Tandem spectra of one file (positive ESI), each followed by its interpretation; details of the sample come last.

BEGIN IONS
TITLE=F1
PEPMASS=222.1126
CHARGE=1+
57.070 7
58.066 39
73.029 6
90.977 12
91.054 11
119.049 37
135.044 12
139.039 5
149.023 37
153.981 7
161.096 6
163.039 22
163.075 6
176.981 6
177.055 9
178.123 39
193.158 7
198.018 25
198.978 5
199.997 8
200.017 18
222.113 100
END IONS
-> The ion is C12H16NO3+. Confidence 1.00. Elutes at 7 s.
Peaks: 57.070: C4H9+; 58.066: C3H8N+; 73.029: C3H5O2+; 91.054: C7H7+; 119.049: C8H7O+; 135.044: C8H7O2+; 139.039: C7H7O3+; 149.023: C8H5O3+; 161.096: C11H13O+; 163.039: C9H7O3+; 163.075: C10H11O2+; 177.055: C10H9O3+; 178.123: C11H16NO+; 222.113: C12H16NO3+ (precursor)

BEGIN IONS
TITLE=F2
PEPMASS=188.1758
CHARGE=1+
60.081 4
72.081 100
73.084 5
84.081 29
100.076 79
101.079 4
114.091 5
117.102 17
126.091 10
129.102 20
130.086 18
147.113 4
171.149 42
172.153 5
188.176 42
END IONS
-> C9H21N3O, seen as [M+H]+. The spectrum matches N1-Acetylspermidine, CC(=O)NCCCNCCCCN (MSI level 2). Regioisomers cannot be ruled out by MS2. Class: Organic acids and derivatives / Carboximidic acids and derivatives. Elutes at 15 s.
Peaks: 60.081: C3H10N+; 72.081: C4H10N+; 84.081: C5H10N+; 100.076: C5H10NO+; 114.091: C6H12NO+; 117.102: C5H13N2O+; 129.102: C6H13N2O+; 171.149: C9H19N2O+; 188.176: C9H22N3O+ (precursor)

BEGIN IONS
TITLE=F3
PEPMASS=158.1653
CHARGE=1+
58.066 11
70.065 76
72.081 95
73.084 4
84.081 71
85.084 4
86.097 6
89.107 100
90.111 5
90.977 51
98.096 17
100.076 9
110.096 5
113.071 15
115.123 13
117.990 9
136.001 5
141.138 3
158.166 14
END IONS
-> C8H20N3+; most likely C8H19N3 as [M+H]+. No structure assigned. Likely class: Organonitrogen compounds. Confidence 0.93. Elutes at 16 s.
Peaks: 58.066: C3H8N+; 70.065: C4H8N+; 72.081: C4H10N+; 84.081: C5H10N+; 86.097: C5H12N+; 89.107: C4H13N2+; 98.096: C6H12N+; 115.123: C6H15N2+; 158.166: C8H20N3+ (precursor)
Candidates for C8H19N3 [M+H]+, with the chance of each: NCC=CCNCCCCN (in silico) 0.15; CNCCCNCC=CCN (in silico) 0.03; other 0.82

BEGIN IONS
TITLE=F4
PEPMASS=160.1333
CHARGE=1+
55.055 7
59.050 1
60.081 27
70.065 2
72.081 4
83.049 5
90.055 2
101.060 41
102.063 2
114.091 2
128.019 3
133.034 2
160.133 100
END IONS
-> The ion is C8H18NO2+. Confidence 1.00. Elutes at 17 s.
Peaks: 55.055: C4H7+; 60.081: C3H10N+; 70.065: C4H8N+; 72.081: C4H10N+; 83.049: C5H7O+; 101.060: C5H9O2+; 114.091: C6H12NO+; 160.133: C8H18NO2+ (precursor)

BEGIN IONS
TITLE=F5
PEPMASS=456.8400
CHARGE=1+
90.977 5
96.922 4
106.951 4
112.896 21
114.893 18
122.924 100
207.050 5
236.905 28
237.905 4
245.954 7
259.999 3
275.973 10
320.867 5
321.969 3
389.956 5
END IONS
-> No annotation. Elutes at 17 s.

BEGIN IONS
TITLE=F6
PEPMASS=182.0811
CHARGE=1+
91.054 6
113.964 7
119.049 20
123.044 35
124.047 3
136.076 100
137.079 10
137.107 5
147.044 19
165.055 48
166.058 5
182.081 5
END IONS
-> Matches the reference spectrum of Tyrosine. Formula C9H11NO3, ion [M+H]+, structure NC(Cc1ccc(O)cc1)C(=O)O. Elutes at 22 s.
Peaks: 91.054: C7H7+; 119.049: C8H7O+; 123.044: C7H7O2+; 136.076: C8H10NO+; 147.044: C9H7O2+; 165.055: C9H9O3+; 182.081: C9H12NO3+ (precursor)

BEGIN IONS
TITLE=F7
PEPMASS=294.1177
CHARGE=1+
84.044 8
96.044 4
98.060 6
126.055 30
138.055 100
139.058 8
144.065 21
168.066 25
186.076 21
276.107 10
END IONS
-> Level 2: N-Acetylmuramic Acid | C11H19NO8 | [M+H]+ | CC(=O)NC1C(O)OC(CO)C(O)C1OC(C)C(=O)O. Elutes at 22 s.
Peaks: 84.044: C4H6NO+; 96.044: C5H6NO+; 98.060: C5H8NO+; 126.055: C6H8NO2+; 138.055: C7H8NO2+; 144.065: C6H10NO3+; 168.066: C8H10NO3+; 186.076: C8H12NO4+; 276.107: C11H18NO7+

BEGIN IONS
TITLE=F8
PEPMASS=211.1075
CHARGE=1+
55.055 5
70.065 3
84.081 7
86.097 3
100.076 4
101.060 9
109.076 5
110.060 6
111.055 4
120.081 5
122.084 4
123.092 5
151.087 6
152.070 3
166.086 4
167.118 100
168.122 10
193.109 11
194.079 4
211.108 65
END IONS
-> The ion is C10H15N2O3+. Confidence 0.99. Elutes at 23 s.
Peaks: 55.055: C4H7+; 84.081: C5H10N+; 100.076: C5H10NO+; 101.060: C5H9O2+; 109.076: C6H9N2+; 110.060: C6H8NO+; 111.055: C5H7N2O+; 120.081: C8H10N+; 123.092: C7H11N2+; 151.087: C8H11N2O+; 167.118: C9H15N2O+; 211.108: C10H15N2O3+ (precursor)

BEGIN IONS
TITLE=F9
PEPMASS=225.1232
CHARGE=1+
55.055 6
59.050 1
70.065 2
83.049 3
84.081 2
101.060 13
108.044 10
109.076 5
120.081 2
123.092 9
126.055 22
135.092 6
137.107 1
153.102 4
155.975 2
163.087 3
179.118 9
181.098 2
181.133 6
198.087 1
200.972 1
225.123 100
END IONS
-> The ion is C11H17N2O3+. Confidence 0.99. Elutes at 24 s.
Peaks: 55.055: C4H7+; 59.050: C3H7O+; 70.065: C4H8N+; 83.049: C5H7O+; 84.081: C5H10N+; 101.060: C5H9O2+; 108.044: C6H6NO+; 109.076: C6H9N2+; 120.081: C8H10N+; 123.092: C7H11N2+; 126.055: C6H8NO2+; 135.092: C8H11N2+; 137.107: C8H13N2+; 153.102: C8H13N2O+; 163.087: C9H11N2O+; 179.118: C10H15N2O+; 181.098: C9H13N2O2+; 181.133: C10H17N2O+; 225.123: C11H17N2O3+ (precursor)

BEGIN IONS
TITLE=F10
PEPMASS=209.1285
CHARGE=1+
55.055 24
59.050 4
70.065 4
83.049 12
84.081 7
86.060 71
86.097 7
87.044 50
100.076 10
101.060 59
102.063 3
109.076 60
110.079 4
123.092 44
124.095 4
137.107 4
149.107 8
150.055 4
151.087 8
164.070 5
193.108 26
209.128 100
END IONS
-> The ion is C11H17N2O2+. Confidence 0.97. Elutes at 24 s.
Peaks: 55.055: C4H7+; 59.050: C3H7O+; 70.065: C4H8N+; 83.049: C5H7O+; 84.081: C5H10N+; 86.060: C4H8NO+; 86.097: C5H12N+; 87.044: C4H7O2+; 100.076: C5H10NO+; 101.060: C5H9O2+; 109.076: C6H9N2+; 123.092: C7H11N2+; 137.107: C8H13N2+; 149.107: C9H13N2+; 150.055: C8H8NO2+; 151.087: C8H11N2O+; 164.070: C9H10NO2+; 193.108: C11H15NO2+•; 209.128: C11H17N2O2+ (precursor)

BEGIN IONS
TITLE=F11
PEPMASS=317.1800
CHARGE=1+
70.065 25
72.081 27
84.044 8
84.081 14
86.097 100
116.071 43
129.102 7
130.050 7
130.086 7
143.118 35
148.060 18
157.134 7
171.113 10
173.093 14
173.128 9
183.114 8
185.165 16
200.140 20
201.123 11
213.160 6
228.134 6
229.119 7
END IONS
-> C13H25N4O5+; most likely C13H24N4O5 as [M+H]+. No structure assigned. Confidence 0.91. Elutes at 33 s.
Peaks: 70.065: C4H8N+; 72.081: C4H10N+; 84.044: C4H6NO+; 84.081: C5H10N+; 86.097: C5H12N+; 116.071: C5H10NO2+; 129.102: C6H13N2O+; 130.050: C5H8NO3+; 130.086: C6H12NO2+; 143.118: C7H15N2O+; 148.060: C5H10NO4+; 157.134: C8H17N2O+; 171.113: C8H15N2O2+; 173.093: C7H13N2O3+; 173.128: C8H17N2O2+; 183.114: C9H15N2O2+; 185.165: C10H21N2O+; 200.140: C9H18N3O2+; 201.123: C9H17N2O3+; 213.160: C11H21N2O2+; 228.134: C10H18N3O3+; 229.119: C10H17N2O4+

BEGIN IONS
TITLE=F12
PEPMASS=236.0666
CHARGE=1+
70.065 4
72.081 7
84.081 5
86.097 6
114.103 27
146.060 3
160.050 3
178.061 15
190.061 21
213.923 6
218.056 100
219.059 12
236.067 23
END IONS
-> C10H10N3O4+; most likely C10H9N3O4 as [M+H]+. No structure assigned. Confidence 0.91. Elutes at 34 s.
Peaks: 178.061: C8H8N3O2+; 190.061: C9H8N3O2+; 218.056: C10H8N3O3+; 236.067: C10H10N3O4+ (precursor)

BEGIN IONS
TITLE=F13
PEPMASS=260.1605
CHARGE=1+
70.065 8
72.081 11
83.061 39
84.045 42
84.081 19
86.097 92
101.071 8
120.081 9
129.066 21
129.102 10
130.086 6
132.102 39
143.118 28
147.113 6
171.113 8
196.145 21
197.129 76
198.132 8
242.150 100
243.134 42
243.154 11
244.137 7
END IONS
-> C11H22N3O4+; most likely C11H21N3O4 as [M+H]+. No structure assigned. Confidence 0.98. Elutes at 34 s.
Peaks: 70.065: C4H8N+; 72.081: C4H10N+; 83.061: C4H7N2+; 84.045: C4H6NO+; 84.081: C5H10N+; 86.097: C5H12N+; 101.071: C4H9N2O+; 120.081: C8H10N+; 129.066: C5H9N2O2+; 129.102: C6H13N2O+; 130.086: C6H12NO2+; 132.102: C6H14NO2+; 143.118: C7H15N2O+; 147.113: C6H15N2O2+; 171.113: C8H15N2O2+; 196.145: C10H18N3O+; 197.129: C10H17N2O2+; 242.150: C11H20N3O3+; 243.134: C11H19N2O4+
Candidates for C11H21N3O4 [M+H]+, with the chance of each: Gln-Ile, CCC(C)C(NC(=O)C(N)CCC(N)=O)C(=O)O 0.10; Gln-Leu, CC(C)CC(NC(=O)C(N)CCC(N)=O)C(=O)O 0.06; other 0.84

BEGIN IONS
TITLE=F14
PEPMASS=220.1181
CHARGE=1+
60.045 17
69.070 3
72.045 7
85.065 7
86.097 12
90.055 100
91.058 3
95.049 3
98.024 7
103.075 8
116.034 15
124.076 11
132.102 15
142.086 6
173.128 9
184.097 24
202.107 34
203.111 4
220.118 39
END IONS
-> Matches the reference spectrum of pantothenic acid. Formula C9H17NO5, ion [M+H]+, structure CC(C)(CO)C(O)C(=O)NCCC(=O)O. Elutes at 34 s.
Peaks: 69.070: C5H9+; 72.045: C3H6NO+; 85.065: C5H9O+; 86.097: C5H12N+; 90.055: C3H8NO2+; 95.049: C6H7O+; 98.024: C4H4NO2+; 103.075: C5H11O2+; 116.034: C4H6NO3+; 124.076: C7H10NO+; 142.086: C7H12NO2+; 184.097: C9H14NO3+; 202.107: C9H16NO4+; 220.118: C9H18NO5+ (precursor)

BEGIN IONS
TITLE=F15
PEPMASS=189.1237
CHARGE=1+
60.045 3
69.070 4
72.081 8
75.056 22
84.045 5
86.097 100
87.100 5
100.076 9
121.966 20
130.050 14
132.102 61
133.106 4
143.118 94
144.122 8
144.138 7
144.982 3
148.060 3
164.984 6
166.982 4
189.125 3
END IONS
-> C8H17N2O3+; most likely C8H16N2O3 as [M+H]+. No structure assigned. Likely class: Carboxylic acids and derivatives. Confidence 0.92. Elutes at 36 s.
Peaks: 72.081: C4H10N+; 75.056: C2H7N2O+; 84.045: C4H6NO+; 86.097: C5H12N+; 100.076: C5H10NO+; 130.050: C5H8NO3+; 132.102: C6H14NO2+; 143.118: C7H15N2O+; 189.125: C8H17N2O3+ (precursor)
Candidates for C8H16N2O3 [M+H]+, with the chance of each: Gly-Ile, CCC(C)C(NC(=O)CN)C(=O)O 0.15; Gly-Leu, CC(C)CC(NC(=O)CN)C(=O)O 0.12; other 0.73

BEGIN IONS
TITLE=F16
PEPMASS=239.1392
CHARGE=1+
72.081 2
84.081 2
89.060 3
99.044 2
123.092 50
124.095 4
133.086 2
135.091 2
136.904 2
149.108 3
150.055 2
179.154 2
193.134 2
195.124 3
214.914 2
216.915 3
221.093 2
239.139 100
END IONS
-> The ion is C12H19N2O3+. Confidence 0.97. Elutes at 36 s.
Peaks: 84.081: C5H10N+; 123.092: C7H11N2+; 149.108: C9H13N2+; 150.055: C8H8NO2+; 193.134: C11H17N2O+; 239.139: C12H19N2O3+ (precursor)

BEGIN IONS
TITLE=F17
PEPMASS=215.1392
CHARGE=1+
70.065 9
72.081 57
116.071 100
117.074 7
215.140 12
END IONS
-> [M+H]+, C10H18N2O3, CC(C)C(N)C(=O)N1CCCC1C(=O)O, Valylproline [level 2]. Elutes at 36 s.
Peaks: 70.065: C4H8N+ pyrrolinium (proline/pyrrolidine immonium); 72.081: C4H10N+ valine immonium; 116.071: C5H10NO2+; 215.140: C10H19N2O3+ (precursor)

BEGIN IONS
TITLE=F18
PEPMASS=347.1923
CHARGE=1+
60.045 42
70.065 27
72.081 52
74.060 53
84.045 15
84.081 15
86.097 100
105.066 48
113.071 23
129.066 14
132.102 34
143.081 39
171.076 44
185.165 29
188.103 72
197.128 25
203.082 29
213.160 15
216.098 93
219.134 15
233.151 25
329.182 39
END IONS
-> C14H27N4O6+; most likely C14H26N4O6 as [M+H]+. No structure assigned. Confidence 0.98. Elutes at 46 s.
Peaks: 60.045: C2H6NO+; 70.065: C4H8N+; 72.081: C4H10N+; 74.060: C3H8NO+; 84.045: C4H6NO+; 84.081: C5H10N+; 86.097: C5H12N+; 105.066: C3H9N2O2+; 113.071: C5H9N2O+; 129.066: C5H9N2O2+; 132.102: C6H14NO2+; 143.081: C6H11N2O2+; 171.076: C7H11N2O3+; 185.165: C10H21N2O+; 188.103: C7H14N3O3+; 197.128: C10H17N2O2+; 203.082: C11H11N2O2+; 213.160: C11H21N2O2+; 216.098: C8H14N3O4+; 219.134: C9H19N2O4+; 233.151: C10H21N2O4+; 329.182: C14H25N4O5+
Candidates for C14H26N4O6 [M+H]+, with the chance of each: Asn-Thr-Leu, CC(C)CC(NC(=O)C(NC(=O)C(N)CC(N)=O)C(C)O)C(=O)O 0.13; Asn-Thr-Ile, CCC(C)C(NC(=O)C(NC(=O)C(N)CC(N)=O)C(C)O)C(=O)O 0.06; other 0.81

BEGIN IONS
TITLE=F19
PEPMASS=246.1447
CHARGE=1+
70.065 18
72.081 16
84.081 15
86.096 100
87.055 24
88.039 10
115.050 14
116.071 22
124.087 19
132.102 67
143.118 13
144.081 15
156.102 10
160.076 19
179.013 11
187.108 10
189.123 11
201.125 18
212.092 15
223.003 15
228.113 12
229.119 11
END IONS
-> C10H20N3O4+; most likely C10H19N3O4 as [M+H]+. No structure assigned. Likely class: Carboxylic acids and derivatives. Confidence 0.94. Elutes at 46 s.
Peaks: 70.065: C4H8N+; 72.081: C4H10N+; 84.081: C5H10N+; 86.096: C5H12N+; 87.055: C3H7N2O+; 88.039: C3H6NO2+; 115.050: C4H7N2O2+; 116.071: C5H10NO2+; 124.087: C6H10N3+; 132.102: C6H14NO2+; 143.118: C7H15N2O+; 156.102: C8H14NO2+; 187.108: C8H15N2O3+; 189.123: C8H17N2O3+; 201.125: C9H17N2O3+; 229.119: C10H17N2O4+
Candidates for C10H19N3O4 [M+H]+, with the chance of each: Gly-Gly-Ile, CCC(C)C(NC(=O)CNC(=O)CN)C(=O)O 0.11; Gly-Gly-Leu, CC(C)CC(NC(=O)CNC(=O)CN)C(=O)O 0.07; other 0.82

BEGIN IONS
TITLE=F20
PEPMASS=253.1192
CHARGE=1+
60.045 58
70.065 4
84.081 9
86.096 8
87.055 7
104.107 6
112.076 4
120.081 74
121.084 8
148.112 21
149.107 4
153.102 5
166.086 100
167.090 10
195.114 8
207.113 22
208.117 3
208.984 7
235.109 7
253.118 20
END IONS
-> C12H16N2O4, [M+H]+: Ser-phe or an isomer (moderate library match). C(=O)(O)C(Cc1ccccc1)NC(=O)C(N)CO. Elutes at 50 s.
Peaks: 60.045: C2H6NO+; 70.065: C4H8N+; 84.081: C5H10N+; 86.096: C5H12N+; 87.055: C3H7N2O+; 120.081: C8H10N+; 166.086: C9H12NO2+; 195.114: C10H15N2O2+; 207.113: C11H15N2O2+; 235.109: C12H15N2O3+; 253.118: C12H17N2O4+ (precursor)

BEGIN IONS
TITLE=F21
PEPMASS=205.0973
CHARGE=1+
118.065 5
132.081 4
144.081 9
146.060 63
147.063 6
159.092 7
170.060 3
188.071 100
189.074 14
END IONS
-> Level 2: Tryptophan | C11H12N2O2 | [M+H]+ | NC(Cc1c[nH]c2ccccc12)C(=O)O The spectrum does not separate it from O=C(O)CNCc1c[nH]c2ccccc12. Elutes at 57 s.
Peaks: 118.065: C8H8N+; 132.081: C9H10N+; 144.081: C10H10N+; 146.060: C9H8NO+; 159.092: C10H11N2+; 170.060: C11H8NO+; 188.071: C11H10NO2+

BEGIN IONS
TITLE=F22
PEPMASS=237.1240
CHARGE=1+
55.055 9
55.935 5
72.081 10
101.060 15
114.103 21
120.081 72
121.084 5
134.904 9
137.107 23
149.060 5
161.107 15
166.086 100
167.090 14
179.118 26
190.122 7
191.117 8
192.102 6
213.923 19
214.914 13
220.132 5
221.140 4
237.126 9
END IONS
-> C12H17N2O3+; most likely C12H16N2O3 as [M+H]+. No structure assigned. Confidence 0.99. Elutes at 60 s.
Peaks: 55.055: C4H7+; 72.081: C4H10N+; 101.060: C5H9O2+; 120.081: C8H10N+; 137.107: C8H13N2+; 149.060: C9H9O2+; 161.107: C10H13N2+; 166.086: C9H12NO2+; 179.118: C10H15N2O+; 191.117: C11H15N2O+; 192.102: C11H14NO2+; 237.126: C12H17N2O3+ (precursor)
Candidates for C12H16N2O3 [M+H]+, with the chance of each: Ala-phe, CC(N)C(=O)NC(Cc1ccccc1)C(=O)O 0.39; beta-Ala-Phe, NCCC(=O)NC(Cc1ccccc1)C(=O)O 0.07; other 0.54

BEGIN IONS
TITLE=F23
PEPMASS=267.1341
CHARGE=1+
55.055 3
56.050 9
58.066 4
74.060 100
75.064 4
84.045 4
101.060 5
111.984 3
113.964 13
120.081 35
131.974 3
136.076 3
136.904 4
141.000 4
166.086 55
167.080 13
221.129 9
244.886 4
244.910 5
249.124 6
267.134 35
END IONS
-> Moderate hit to H-Thr-Phe-OH, CC(O)C(N)C(=O)NC(Cc1ccccc1)C(=O)O; C13H18N2O4 as [M+H]+. The formula is firmer than the structure. Elutes at 62 s.
Peaks: 56.050: C3H6N+; 58.066: C3H8N+; 74.060: C3H8NO+; 84.045: C4H6NO+; 120.081: C8H10N+; 136.076: C8H10NO+; 166.086: C9H12NO2+; 221.129: C12H17N2O2+; 249.124: C13H17N2O3+; 267.134: C13H19N2O4+ (precursor)

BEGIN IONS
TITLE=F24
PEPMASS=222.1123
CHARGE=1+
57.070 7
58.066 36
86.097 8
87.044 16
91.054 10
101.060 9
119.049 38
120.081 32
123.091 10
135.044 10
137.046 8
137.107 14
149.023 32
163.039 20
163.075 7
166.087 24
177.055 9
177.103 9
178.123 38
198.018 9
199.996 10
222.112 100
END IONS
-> The ion is C12H16NO3+. Confidence 1.00. Elutes at 64 s.
Peaks: 57.070: C4H9+; 58.066: C3H8N+; 86.097: C5H12N+; 87.044: C4H7O2+; 91.054: C7H7+; 101.060: C5H9O2+; 119.049: C8H7O+; 120.081: C8H10N+; 135.044: C8H7O2+; 149.023: C8H5O3+; 163.039: C9H7O3+; 163.075: C10H11O2+; 166.087: C9H12NO2+; 177.055: C10H9O3+; 178.123: C11H16NO+; 222.112: C12H16NO3+ (precursor)

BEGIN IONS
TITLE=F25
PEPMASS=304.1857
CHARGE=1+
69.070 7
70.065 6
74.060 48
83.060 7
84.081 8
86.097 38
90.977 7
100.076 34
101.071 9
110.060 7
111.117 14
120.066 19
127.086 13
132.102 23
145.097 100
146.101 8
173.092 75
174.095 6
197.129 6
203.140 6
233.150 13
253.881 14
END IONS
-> C13H26N3O5+; most likely C13H25N3O5 as [M+H]+. No structure assigned. Likely class: Polypeptides. Confidence 0.98. Elutes at 67 s.
Peaks: 69.070: C5H9+; 70.065: C4H8N+; 74.060: C3H8NO+; 83.060: C4H7N2+; 84.081: C5H10N+; 86.097: C5H12N+; 100.076: C5H10NO+; 101.071: C4H9N2O+; 110.060: C6H8NO+; 111.117: C8H15+; 120.066: C4H10NO3+; 127.086: C6H11N2O+; 132.102: C6H14NO2+; 145.097: C6H13N2O2+; 173.092: C7H13N2O3+; 197.129: C10H17N2O2+; 203.140: C9H19N2O3+; 233.150: C10H21N2O4+
Candidates for C13H25N3O5 [M+H]+, with the chance of each: Ala-Thr-Leu, CC(C)CC(NC(=O)C(NC(=O)C(C)N)C(C)O)C(=O)O 0.11; Thr-Ala-Leu, CC(C)CC(NC(=O)C(C)NC(=O)C(N)C(C)O)C(=O)O 0.06; Ala-Thr-Ile, CCC(C)C(NC(=O)C(NC(=O)C(C)N)C(C)O)C(=O)O 0.04; other 0.79

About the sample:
Source: Rattus norvegicus
Mass spectrometer: Q Exactive
Study design: Fecal metabolomics of male Sprague Dawley rats fed a control diet or a prebiotic diet (galactooligosaccharides and polydextrose) over several weeks. Samples were collected at two research sites, alongside environmental and blank controls.
Material: feces
Data set: ONR RatStudy
